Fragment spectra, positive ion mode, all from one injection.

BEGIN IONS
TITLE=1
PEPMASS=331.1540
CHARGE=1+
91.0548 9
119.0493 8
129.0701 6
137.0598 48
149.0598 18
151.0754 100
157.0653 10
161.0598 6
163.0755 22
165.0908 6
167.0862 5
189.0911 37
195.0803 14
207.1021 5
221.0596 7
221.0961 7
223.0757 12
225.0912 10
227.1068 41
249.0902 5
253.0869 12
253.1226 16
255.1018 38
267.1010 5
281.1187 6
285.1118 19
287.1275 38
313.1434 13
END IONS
The ion is C19H23O5+. (p = 1.00). Observed at 201 s.
Annotated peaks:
- 91.0548: C7H7+
- 119.0493: C8H7O+
- 129.0701: C10H9+
- 137.0598: C8H9O2+ loss of C11H14O3
- 149.0598: C9H9O2+ loss of C10H14O3
- 151.0754: C9H11O2+ loss of C10H12O3
- 157.0653: C11H9O+ loss of C8H14O4
- 161.0598: C10H9O2+ loss of C9H14O3
- 163.0755: C10H11O2+ loss of C9H12O3
- 165.0908: C10H13O2+ loss of C9H10O3
- 167.0862: C13H11+ loss of C6H12O5
- 189.0911: C12H13O2+ loss of C7H10O3
- 195.0803: C14H11O+ loss of C5H12O4
- 207.1021: C12H15O3+ loss of C7H8O2
- 221.0961: C16H13O+ loss of C3H10O4
- 225.0912: C15H13O2+ loss of C4H10O3
- 227.1068: C15H15O2+ loss of C4H8O3
- 253.0869: C16H13O3+ loss of C3H10O2
- 253.1226: C17H17O2+ loss of C2H6O3
- 255.1018: C16H15O3+ loss of C3H8O2
- 281.1187: C18H17O3+ loss of CH6O2
- 285.1118: C17H17O4+ loss of C2H6O
- 287.1275: C17H19O4+ loss of C2H4O
- 313.1434: C19H21O4+ loss of H2O

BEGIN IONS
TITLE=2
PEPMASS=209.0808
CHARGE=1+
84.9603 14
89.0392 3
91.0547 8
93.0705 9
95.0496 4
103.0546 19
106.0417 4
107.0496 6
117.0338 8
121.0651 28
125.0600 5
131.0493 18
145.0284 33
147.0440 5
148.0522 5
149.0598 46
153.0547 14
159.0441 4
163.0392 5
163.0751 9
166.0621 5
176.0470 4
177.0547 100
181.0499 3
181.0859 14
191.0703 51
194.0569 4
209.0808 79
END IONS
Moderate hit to Sinapaldehyde, COc1cc(C=CC=O)cc(OC)c1O; C11H12O4 as [M+H]+. The formula is firmer than the structure. (Benzenoids / Phenols). Observed at 203 s.
Annotated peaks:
- 89.0392: C7H5+ loss of C4H8O4
- 91.0547: C7H7+ loss of C4H6O4
- 93.0705: C7H9+ loss of C4H4O4
- 103.0546: C8H7+ loss of C3H6O4
- 107.0496: C7H7O+ loss of C4H6O3
- 117.0338: C8H5O+ loss of C3H8O3
- 121.0651: C8H9O+ loss of C3H4O3
- 131.0493: C9H7O+ loss of C2H6O3
- 145.0284: C9H5O2+ loss of C2H8O2
- 147.0440: C9H7O2+ loss of C2H6O2
- 149.0598: C9H9O2+ loss of C2H4O2
- 153.0547: C8H9O3+ loss of C3H4O
- 159.0441: C10H7O2+ loss of CH6O2
- 177.0547: C10H9O3+ loss of CH4O
- 191.0703: C11H11O3+ loss of H2O
- 209.0808: C11H13O4+ (precursor)

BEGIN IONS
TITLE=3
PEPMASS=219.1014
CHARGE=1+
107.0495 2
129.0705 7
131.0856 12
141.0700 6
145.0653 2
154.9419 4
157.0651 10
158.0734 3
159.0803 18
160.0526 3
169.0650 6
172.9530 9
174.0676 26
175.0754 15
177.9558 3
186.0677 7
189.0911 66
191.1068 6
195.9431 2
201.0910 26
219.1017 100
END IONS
The ion is C13H15O3+. (p = 1.00). Observed at 208 s.
Annotated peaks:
- 129.0705: C10H9+ loss of C3H6O3
- 131.0856: C10H11+ loss of C3H4O3
- 141.0700: C11H9+ loss of C2H6O3
- 157.0651: C11H9O+ loss of C2H6O2
- 159.0803: C11H11O+ loss of C2H4O2
- 169.0650: C12H9O+ loss of CH6O2
- 174.0676: C11H10O2+•
- 175.0754: C11H11O2+ loss of C2H4O
- 186.0677: C12H10O2+•
- 189.0911: C12H13O2+ loss of CH2O
- 191.1068: C12H15O2+ loss of CO
- 201.0910: C13H13O2+ loss of H2O
- 219.1017: C13H15O3+ (precursor)

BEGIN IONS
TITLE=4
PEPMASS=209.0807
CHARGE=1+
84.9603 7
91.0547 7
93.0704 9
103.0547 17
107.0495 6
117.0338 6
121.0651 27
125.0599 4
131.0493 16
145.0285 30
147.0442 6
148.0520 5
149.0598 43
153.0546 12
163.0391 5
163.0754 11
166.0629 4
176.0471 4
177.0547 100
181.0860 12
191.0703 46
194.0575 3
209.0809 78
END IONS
C11H12O4, [M+H]+: Sinapaldehyde or an isomer (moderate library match). COc1cc(C=CC=O)cc(OC)c1O. Belongs to Benzenoids / Phenols. Observed at 209 s.
Annotated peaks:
- 91.0547: C7H7+ loss of C4H6O4
- 93.0704: C7H9+ loss of C4H4O4
- 103.0547: C8H7+ loss of C3H6O4
- 107.0495: C7H7O+ loss of C4H6O3
- 117.0338: C8H5O+ loss of C3H8O3
- 121.0651: C8H9O+ loss of C3H4O3
- 131.0493: C9H7O+ loss of C2H6O3
- 145.0285: C9H5O2+ loss of C2H8O2
- 147.0442: C9H7O2+ loss of C2H6O2
- 149.0598: C9H9O2+ loss of C2H4O2
- 153.0546: C8H9O3+ loss of C3H4O
- 177.0547: C10H9O3+ loss of CH4O
- 191.0703: C11H11O3+ loss of H2O
- 209.0809: C11H13O4+ (precursor)

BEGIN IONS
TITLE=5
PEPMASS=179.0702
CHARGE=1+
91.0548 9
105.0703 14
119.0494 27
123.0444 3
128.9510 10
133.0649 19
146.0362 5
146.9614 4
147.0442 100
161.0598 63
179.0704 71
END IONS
C10H10O3, seen as [M+H]+. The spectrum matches Coniferyl aldehyde, COc1cc(C=CC=O)ccc1O (MSI level 2). Class: Phenols. Observed at 209 s.
Annotated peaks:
- 91.0548: C7H7+ benzyl/tropylium
- 105.0703: C8H9+ loss of C2H2O3
- 119.0494: C8H7O+ loss of C2H4O2
- 123.0444: C7H7O2+ (piece *c1ccc(O)c(OC)c1)
- 133.0649: C9H9O+ loss of CH2O2
- 147.0442: C9H7O2+ coumaroyl acylium
- 161.0598: C10H9O2+ loss of H2O
- 179.0704: C10H11O3+ (precursor)

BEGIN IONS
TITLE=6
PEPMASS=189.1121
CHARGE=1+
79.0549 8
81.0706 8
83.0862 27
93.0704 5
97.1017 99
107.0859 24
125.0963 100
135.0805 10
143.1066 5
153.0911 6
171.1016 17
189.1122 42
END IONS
C9H16O4, seen as [M+H]+. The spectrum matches Azelaic acid, O=C(O)CCCCCCCC(=O)O (MSI level 2). Lipid shorthand: FA 9:1;O2. Regioisomers cannot be ruled out by MS2. Class: Fatty Acyls. Observed at 213 s.
Annotated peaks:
- 79.0549: C6H7+ loss of C3H10O4
- 81.0706: C6H9+ loss of C3H8O4
- 83.0862: C6H11+ loss of C3H6O4
- 93.0704: C7H9+ loss of C2H8O4
- 97.1017: C7H13+ loss of C2H4O4
- 107.0859: C8H11+ loss of CH6O4
- 125.0963: C8H13O+ loss of CH2O2 + H2O
- 135.0805: C9H11O+ loss of 3 H2O
- 143.1066: C8H15O2+ loss of CH2O2
- 153.0911: C9H13O2+ loss of 2 H2O
- 171.1016: C9H15O3+ loss of H2O
- 189.1122: C9H17O4+ (precursor)

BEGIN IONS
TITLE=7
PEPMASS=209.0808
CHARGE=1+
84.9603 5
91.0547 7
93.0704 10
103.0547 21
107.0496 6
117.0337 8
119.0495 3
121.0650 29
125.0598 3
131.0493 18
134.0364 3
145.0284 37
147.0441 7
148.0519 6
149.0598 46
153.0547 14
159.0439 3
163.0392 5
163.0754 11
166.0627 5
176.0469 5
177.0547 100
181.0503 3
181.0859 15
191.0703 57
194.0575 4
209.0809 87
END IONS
Tentative: Sinapaldehyde (C11H12O4, [M+H]+), COc1cc(C=CC=O)cc(OC)c1O, or a close isomer. Compound class: Benzenoids > Phenols. Observed at 214 s.
Annotated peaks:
- 91.0547: C7H7+ loss of C4H6O4
- 93.0704: C7H9+ loss of C4H4O4
- 103.0547: C8H7+ loss of C3H6O4
- 107.0496: C7H7O+ loss of C4H6O3
- 117.0337: C8H5O+ loss of C3H8O3
- 119.0495: C8H7O+ loss of C3H6O3
- 121.0650: C8H9O+ loss of C3H4O3
- 131.0493: C9H7O+ loss of C2H6O3
- 145.0284: C9H5O2+ loss of C2H8O2
- 147.0441: C9H7O2+ loss of C2H6O2
- 149.0598: C9H9O2+ loss of C2H4O2
- 153.0547: C8H9O3+ loss of C3H4O
- 159.0439: C10H7O2+ loss of CH6O2
- 177.0547: C10H9O3+ loss of CH4O
- 191.0703: C11H11O3+ loss of H2O
- 209.0809: C11H13O4+ (precursor)

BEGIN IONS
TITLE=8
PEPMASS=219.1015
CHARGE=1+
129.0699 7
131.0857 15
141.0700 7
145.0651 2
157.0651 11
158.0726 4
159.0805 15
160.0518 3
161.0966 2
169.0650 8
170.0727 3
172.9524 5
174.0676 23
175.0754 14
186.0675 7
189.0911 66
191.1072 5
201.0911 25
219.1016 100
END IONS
The ion is C13H15O3+. (p = 1.00). Observed at 214 s.
Annotated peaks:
- 129.0699: C10H9+ loss of C3H6O3
- 131.0857: C10H11+ loss of C3H4O3
- 141.0700: C11H9+ loss of C2H6O3
- 157.0651: C11H9O+ loss of C2H6O2
- 159.0805: C11H11O+ loss of C2H4O2
- 169.0650: C12H9O+ loss of CH6O2
- 174.0676: C11H10O2+•
- 175.0754: C11H11O2+ loss of C2H4O
- 186.0675: C12H10O2+•
- 189.0911: C12H13O2+ loss of CH2O
- 191.1072: C12H15O2+ loss of CO
- 201.0911: C13H13O2+ loss of H2O
- 219.1016: C13H15O3+ (precursor)

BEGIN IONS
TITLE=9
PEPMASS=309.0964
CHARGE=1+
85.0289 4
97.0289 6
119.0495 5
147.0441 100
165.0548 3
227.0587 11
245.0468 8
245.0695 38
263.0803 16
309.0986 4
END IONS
The ion is C15H17O7+. (p = 0.98). Observed at 215 s.
Annotated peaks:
- 97.0289: C5H5O2+
- 119.0495: C8H7O+ loss of C7H10O6
- 147.0441: C9H7O2+ loss of C6H10O5
- 309.0986: C15H17O7+ (precursor)

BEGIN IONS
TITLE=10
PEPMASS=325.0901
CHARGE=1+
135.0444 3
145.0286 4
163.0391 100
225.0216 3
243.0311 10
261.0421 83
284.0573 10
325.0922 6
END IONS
Not annotated. Observed at 216 s.

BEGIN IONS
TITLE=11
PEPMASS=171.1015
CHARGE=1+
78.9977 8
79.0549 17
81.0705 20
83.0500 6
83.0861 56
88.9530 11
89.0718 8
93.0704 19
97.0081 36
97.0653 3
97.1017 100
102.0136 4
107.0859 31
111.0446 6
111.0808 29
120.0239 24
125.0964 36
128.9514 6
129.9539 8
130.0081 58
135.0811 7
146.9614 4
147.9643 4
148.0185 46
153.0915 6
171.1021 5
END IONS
The ion is C9H15O3+. (p = 1.00). Observed at 217 s.
Annotated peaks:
- 79.0549: C6H7+ loss of C3H8O3
- 81.0705: C6H9+ loss of C3H6O3
- 83.0500: C5H7O+ loss of C4H8O2
- 83.0861: C6H11+ loss of C3H4O3
- 93.0704: C7H9+ loss of C2H6O3
- 97.1017: C7H13+ loss of C2H2O3
- 107.0859: C8H11+ loss of CH2O2 + H2O
- 111.0446: C6H7O2+ loss of C3H8O
- 111.0808: C7H11O+ loss of C2H4O2
- 125.0964: C8H13O+ loss of CH2O2
- 135.0811: C9H11O+ loss of 2 H2O
- 153.0915: C9H13O2+ loss of H2O
- 171.1021: C9H15O3+ (precursor)

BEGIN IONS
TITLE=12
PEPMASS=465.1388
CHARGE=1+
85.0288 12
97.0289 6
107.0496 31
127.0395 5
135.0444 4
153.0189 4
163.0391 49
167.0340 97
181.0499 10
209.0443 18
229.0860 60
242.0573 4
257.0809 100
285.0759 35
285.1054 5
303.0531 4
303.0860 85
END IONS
C22H25O11+; most likely C22H24O11 as [M+H]+. No structure assigned. Class: Flavonoids. (p = 1.00). Observed at 218 s.
Annotated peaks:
- 85.0288: C4H5O2+
- 97.0289: C5H5O2+
- 107.0496: C7H7O+
- 127.0395: C6H7O3+
- 163.0391: C9H7O3+
- 167.0340: C8H7O4+
- 181.0499: C9H9O4+
- 209.0443: C10H9O5+
- 229.0860: C14H13O3+
- 257.0809: C15H13O4+
- 285.0759: C16H13O5+ loss of C6H12O6

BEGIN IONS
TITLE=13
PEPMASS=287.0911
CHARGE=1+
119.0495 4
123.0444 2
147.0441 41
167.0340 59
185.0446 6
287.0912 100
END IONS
The ion is C16H15O5+. Class: Flavonoids. (p = 1.00). Observed at 220 s.
Annotated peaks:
- 119.0495: C8H7O+ loss of C8H8O4
- 147.0441: C9H7O2+ loss of C7H8O3
- 167.0340: C8H7O4+ loss of C8H8O
- 185.0446: C8H9O5+ loss of C8H6
- 287.0912: C16H15O5+ (precursor)

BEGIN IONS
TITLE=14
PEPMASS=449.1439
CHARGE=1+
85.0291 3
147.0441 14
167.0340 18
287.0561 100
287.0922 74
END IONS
The ion is C22H25O10+. Class: Flavonoids. (p = 1.00). Observed at 221 s.
Annotated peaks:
- 147.0441: C9H7O2+
- 167.0340: C8H7O4+
- 287.0561: C15H11O6+ loss of C7H14O4
- 287.0922: C16H15O5+ loss of C6H10O5

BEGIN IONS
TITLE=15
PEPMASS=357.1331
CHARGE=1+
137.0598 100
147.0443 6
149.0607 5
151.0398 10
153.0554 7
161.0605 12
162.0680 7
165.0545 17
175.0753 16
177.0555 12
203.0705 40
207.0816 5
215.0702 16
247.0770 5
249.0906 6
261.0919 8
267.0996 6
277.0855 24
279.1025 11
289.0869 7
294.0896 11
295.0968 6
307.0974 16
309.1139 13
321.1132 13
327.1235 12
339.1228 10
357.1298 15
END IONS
The ion is C20H21O6+. (p = 1.00). Observed at 221 s.
Chance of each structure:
- Balanophonin, COc1cc(C2Oc3c(OC)cc(C=CC=O)cc3C2CO)ccc1O as [M+H]+: 17%
- Erythro-Guaiacylglycerol-beta-coniferyl aldehyde ether, COc1cc(C(O)C(CO)Oc2ccc(C=CC=O)cc2OC)ccc1O as [M+H-H2O]+: 4%
- Pluviatilol, COc1cc(C2OCC3C(c4ccc5c(c4)OCO5)OCC23)ccc1O as [M+H]+: 3%
- not listed: 76%
Annotated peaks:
- 137.0598: C8H9O2+
- 147.0443: C9H7O2+
- 149.0607: C9H9O2+
- 151.0398: C8H7O3+
- 153.0554: C8H9O3+
- 161.0605: C10H9O2+ loss of C10H12O4
- 165.0545: C9H9O3+ loss of C11H12O3
- 175.0753: C11H11O2+ loss of C9H10O4
- 177.0555: C10H9O3+ loss of C10H12O3
- 203.0705: C12H11O3+ loss of C8H10O3
- 207.0816: C15H11O+ loss of C5H10O5
- 215.0702: C13H11O3+ loss of C7H10O3
- 249.0906: C17H13O2+ loss of C3H8O4
- 261.0919: C18H13O2+ loss of C2H8O4
- 279.1025: C18H15O3+ loss of C2H6O3
- 289.0869: C19H13O3+ loss of CH8O3
- 294.0896: C18H14O4+•
- 295.0968: C18H15O4+ loss of C2H6O2
- 307.0974: C19H15O4+ loss of CH6O2
- 321.1132: C20H17O4+ loss of 2 H2O
- 327.1235: C19H19O5+ loss of CH2O
- 339.1228: C20H19O5+ loss of H2O
- 357.1298: C20H21O6+ (precursor)

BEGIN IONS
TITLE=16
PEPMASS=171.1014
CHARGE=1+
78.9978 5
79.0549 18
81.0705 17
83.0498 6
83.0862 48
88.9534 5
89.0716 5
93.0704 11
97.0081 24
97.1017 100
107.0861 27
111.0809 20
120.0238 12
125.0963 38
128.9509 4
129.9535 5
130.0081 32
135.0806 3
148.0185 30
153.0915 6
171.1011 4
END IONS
The ion is C9H15O3+. (p = 1.00). Observed at 223 s.
Chance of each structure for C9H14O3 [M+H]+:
- 3-butyl-3-methyloxolane-2,5-dione, CCCCC1(C)CC(=O)OC1=O: 6%
- 4-butyloxane-2,6-dione, CCCCC1CC(=O)OC(=O)C1: 4%
- not listed: 90%
Annotated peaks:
- 79.0549: C6H7+ loss of C3H8O3
- 81.0705: C6H9+ loss of C3H6O3
- 83.0498: C5H7O+ loss of C4H8O2
- 83.0862: C6H11+ loss of C3H4O3
- 93.0704: C7H9+ loss of C2H6O3
- 97.1017: C7H13+ loss of C2H2O3
- 107.0861: C8H11+ loss of CH2O2 + H2O
- 111.0809: C7H11O+ loss of C2H4O2
- 125.0963: C8H13O+ loss of CH2O2
- 153.0915: C9H13O2+ loss of H2O
- 171.1011: C9H15O3+ (precursor)

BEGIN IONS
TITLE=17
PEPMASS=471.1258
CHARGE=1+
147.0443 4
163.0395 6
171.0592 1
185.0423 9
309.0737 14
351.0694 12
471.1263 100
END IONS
C22H24NaO10+; most likely C22H24O10 as [M+Na]+. No structure assigned. Class: Flavonoids. (p = 0.99). Observed at 223 s.
Chance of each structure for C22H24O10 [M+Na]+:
- Sakuranin, COc1cc2c(c(OC3OC(CO)C(O)C(O)C3O)c1)C(=O)CC(c1ccc(O)cc1)O2: 33%
- COc1cc(O)c(C(=O)C=Cc2ccc(O)cc2)c(OC2OC(CO)C(O)C(O)C2O)c1: 6%
- COc1cc(OC2OC(CO)C(O)C(O)C2O)cc(O)c1C(=O)C=Cc1ccc(O)cc1: 6%
- not listed: 55%
Annotated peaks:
- 147.0443: C9H7O2+
- 163.0395: C9H7O3+
- 185.0423: C6H10NaO5+
- 309.0737: C16H14NaO5+ loss of C6H10O5
- 351.0694: C14H16NaO9+ loss of C8H8O
- 471.1263: C22H24NaO10+ (precursor)

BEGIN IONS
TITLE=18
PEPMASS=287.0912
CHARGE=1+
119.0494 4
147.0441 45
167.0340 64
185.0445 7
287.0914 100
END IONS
The ion is C16H15O5+. Class: Flavonoids. (p = 1.00). Observed at 226 s.
Annotated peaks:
- 119.0494: C8H7O+ loss of C8H8O4
- 147.0441: C9H7O2+ loss of C7H8O3
- 167.0340: C8H7O4+ loss of C8H8O
- 185.0445: C8H9O5+ loss of C8H6
- 287.0914: C16H15O5+ (precursor)

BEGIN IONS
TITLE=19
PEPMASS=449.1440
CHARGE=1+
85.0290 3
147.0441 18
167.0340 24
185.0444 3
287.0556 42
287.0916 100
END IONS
The ion is C22H25O10+. Class: Flavonoids. (p = 1.00). Observed at 226 s.
Annotated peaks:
- 147.0441: C9H7O2+
- 167.0340: C8H7O4+
- 287.0556: C15H11O6+ loss of C7H14O4
- 287.0916: C16H15O5+ loss of C6H10O5

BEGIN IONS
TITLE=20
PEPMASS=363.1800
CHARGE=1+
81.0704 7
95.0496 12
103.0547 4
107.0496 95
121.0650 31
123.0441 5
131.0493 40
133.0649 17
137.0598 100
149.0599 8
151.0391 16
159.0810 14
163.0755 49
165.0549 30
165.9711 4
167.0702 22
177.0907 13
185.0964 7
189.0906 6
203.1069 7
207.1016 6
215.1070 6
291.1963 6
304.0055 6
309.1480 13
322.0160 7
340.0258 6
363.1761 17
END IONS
C20H27O6+; most likely C20H26O6 as [M+H]+. No structure assigned. (p = 0.97). Observed at 227 s.
Annotated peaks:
- 81.0704: C6H9+
- 95.0496: C6H7O+
- 103.0547: C8H7+
- 107.0496: C7H7O+
- 121.0650: C8H9O+
- 123.0441: C7H7O2+
- 131.0493: C9H7O+
- 133.0649: C9H9O+
- 137.0598: C8H9O2+
- 149.0599: C9H9O2+
- 151.0391: C8H7O3+
- 159.0810: C11H11O+
- 163.0755: C10H11O2+
- 165.0549: C9H9O3+ loss of C11H18O3
- 167.0702: C9H11O3+ loss of C11H16O3
- 177.0907: C11H13O2+ loss of C9H14O4
- 185.0964: C13H13O+ loss of C7H14O5
- 189.0906: C12H13O2+ loss of C8H14O4
- 203.1069: C13H15O2+ loss of C7H12O4
- 207.1016: C12H15O3+ loss of C8H12O3
- 215.1070: C14H15O2+ loss of C6H12O4
- 291.1963: C18H27O3+ loss of C2O3

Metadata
Species: Mus musculus
MS platform: Q Exactive
Material: feces
Extract: methanol-water (4:1)
Method: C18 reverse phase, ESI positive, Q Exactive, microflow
Project: 09182020 Mouse diet study microflow
MassIVE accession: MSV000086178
